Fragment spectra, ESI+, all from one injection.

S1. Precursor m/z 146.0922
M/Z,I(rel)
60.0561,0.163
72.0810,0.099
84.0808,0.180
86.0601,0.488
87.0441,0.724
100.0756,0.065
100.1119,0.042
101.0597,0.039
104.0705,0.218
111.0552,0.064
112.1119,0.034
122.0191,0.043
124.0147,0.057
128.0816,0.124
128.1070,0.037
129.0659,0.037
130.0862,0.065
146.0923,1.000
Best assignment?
C5H11N3O2, [M+H]+: 4-guanidinobutanoic acid or an isomer (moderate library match). N=C(N)NCCCC(=O)O. Observed at 19 s.
Peak assignments: 86.0601: C4H8NO+ (loss of CH4N2O); 87.0441: C4H7O2+ (loss of CH5N3); 104.0705: C4H10NO2+ (loss of CH2N2); 111.0552: C5H7N2O+ (loss of H2O + NH3); 128.0816: C5H10N3O+ (loss of H2O); 129.0659: C5H9N2O2+ (loss of NH3); 146.0923: precursor

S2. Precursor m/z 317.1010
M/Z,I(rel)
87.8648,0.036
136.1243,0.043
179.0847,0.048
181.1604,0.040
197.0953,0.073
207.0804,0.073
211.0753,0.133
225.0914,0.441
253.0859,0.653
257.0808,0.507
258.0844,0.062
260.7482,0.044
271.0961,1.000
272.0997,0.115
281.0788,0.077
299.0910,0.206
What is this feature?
Likely formula C17H16O6 ([M+H]+, ion C17H17O6+). Observed at 192 s.
Candidates for C17H16O6 [M+H]+, with the chance of each: O=C(O)Cc1cc(Cc2ccc(O)c(CC(=O)O)c2)ccc1O, p=10%; CC1(C)OC(CC(=O)O)CC2=C1C(=O)c1c(O)cccc1C2=O, p=6%; something else, p=84%
Peak assignments: 179.0847: C14H11+; 197.0953: C14H13O+; 207.0804: C15H11O+; 211.0753: C14H11O2+; 225.0914: C15H13O2+ (loss of C2H4O4); 253.0859: C16H13O3+ (loss of CH2O2 + H2O); 257.0808: C15H13O4+ (loss of C2H4O2); 271.0961: C16H15O4+ (loss of CH2O2); 299.0910: C17H15O5+ (loss of H2O)

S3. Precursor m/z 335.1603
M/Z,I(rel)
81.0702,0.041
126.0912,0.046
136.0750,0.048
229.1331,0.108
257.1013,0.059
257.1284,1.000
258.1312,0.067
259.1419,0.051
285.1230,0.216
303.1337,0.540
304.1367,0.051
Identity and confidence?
Likely formula C17H22N2O5 ([M+H]+, ion C17H23N2O5+). Observed at 215 s.
Peak assignments: 81.0702: C6H9+; 126.0912: C7H12NO+; 136.0750: C8H10NO+; 229.1331: C14H17N2O+; 257.1284: C15H17N2O2+ (loss of C2H6O3); 285.1230: C16H17N2O3+ (loss of CH6O2); 303.1337: C16H19N2O4+ (loss of CH4O)

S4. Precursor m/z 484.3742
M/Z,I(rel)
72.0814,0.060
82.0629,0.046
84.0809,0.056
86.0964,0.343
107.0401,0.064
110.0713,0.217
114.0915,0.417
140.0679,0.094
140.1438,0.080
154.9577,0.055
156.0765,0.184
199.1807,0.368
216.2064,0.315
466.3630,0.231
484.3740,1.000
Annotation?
Ion formula probably C26H50N3O5+. Observed at 220 s.
Peak assignments: 72.0814: C4H10N+; 84.0809: C5H10N+; 86.0964: C5H12N+; 110.0713: C5H8N3+; 114.0915: C6H12NO+; 140.1438: C9H18N+; 156.0765: C6H10N3O2+; 199.1807: C11H23N2O+; 216.2064: C11H26N3O+; 466.3630: C26H48N3O4+ (loss of H2O); 484.3740: precursor

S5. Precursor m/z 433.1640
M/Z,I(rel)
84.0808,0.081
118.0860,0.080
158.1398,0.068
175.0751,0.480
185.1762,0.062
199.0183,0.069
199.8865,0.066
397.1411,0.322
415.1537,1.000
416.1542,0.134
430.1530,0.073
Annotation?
Formula only (level 4): C17H18F2N10O2, [M+H]+. Observed at 245 s.
Peak assignments: 84.0808: C5H10N+; 118.0860: C5H12NO2+; 397.1411: C17H16FN9O2+•; 415.1537: C17H17F2N10O+ (loss of H2O)

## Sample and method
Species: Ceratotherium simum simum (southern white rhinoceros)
MS platform: Q Exactive
Preparation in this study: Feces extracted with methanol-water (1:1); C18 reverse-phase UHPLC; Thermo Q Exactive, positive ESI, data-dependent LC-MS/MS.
Material: feces
Latitude and longitude as deposited: 32.88 N, 117.23 W
Method: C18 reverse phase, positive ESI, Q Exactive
Setting: zoo
Extract: methanol-water (1:1)
Sex: female
Health: healthy
Dataset: SD Zoo - Rhino fecal samples 2019
